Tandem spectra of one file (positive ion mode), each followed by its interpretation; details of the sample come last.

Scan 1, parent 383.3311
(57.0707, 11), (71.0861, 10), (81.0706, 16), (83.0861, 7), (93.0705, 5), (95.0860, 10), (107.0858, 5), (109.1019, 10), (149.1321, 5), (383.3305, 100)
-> The ion is C27H43O+. Class: Steroids and steroid derivatives. RT = 22.8 min.
Ranked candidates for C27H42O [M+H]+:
  CC(C)CCCC(C)C1CCC2C3C=CC4CC(=O)C=CC4(C)C3CCC12C, p=20%
  3,5-cholestadien-7-one, CC(C)CCCC(C)C1CCC2C3C(=O)C=C4C=CCCC4(C)C3CCC12C, p=10%
  CC(C)CCCC(C)C1CCC2C3C(C=O)=C4C=CCCC4(C)C3CCC12C, p=6%
  other, p=64%
Assigned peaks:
  57.0707 C4H9+
  71.0861 C5H11+
  81.0706 C6H9+
  83.0861 C6H11+
  93.0705 C7H9+
  95.0860 C7H11+
  107.0858 C8H11+
  109.1019 C8H13+
  149.1321 C11H17+
  383.3305 C27H43O+ (precursor)

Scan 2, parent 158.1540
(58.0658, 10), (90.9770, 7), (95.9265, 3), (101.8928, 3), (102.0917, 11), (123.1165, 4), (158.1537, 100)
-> The ion is C9H20NO+. Possibly formed in the source. RT = 22.8 min.
Assigned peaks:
  58.0658 C3H8N+
  102.0917 C5H12NO+ (loss of C4H8)
  123.1165 C9H15+ (loss of H2O + NH3)
  158.1537 C9H20NO+ (precursor)

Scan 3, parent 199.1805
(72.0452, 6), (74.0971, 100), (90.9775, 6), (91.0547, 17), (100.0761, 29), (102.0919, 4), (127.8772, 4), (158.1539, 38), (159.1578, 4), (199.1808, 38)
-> The ion is C11H23N2O+. Class: Organic carbonic acids and derivatives. RT = 22.8 min.
Assigned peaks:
  72.0452 C3H6NO+
  74.0971 C4H12N+
  91.0547 C7H7+
  100.0761 C5H10NO+ (loss of C6H13N)
  102.0919 C5H12NO+ (loss of C6H11N)
  158.1539 C9H20NO+ (loss of C2H3N)
  199.1808 C11H23N2O+ (precursor)

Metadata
Source: Streptomyces nojiriensis
Instrument: Q Exactive HF
Study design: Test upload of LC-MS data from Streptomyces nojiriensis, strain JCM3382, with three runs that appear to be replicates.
Sample metadata: strain: JCM3382
Title: Test upload 20210730 test Data set
Tags: none
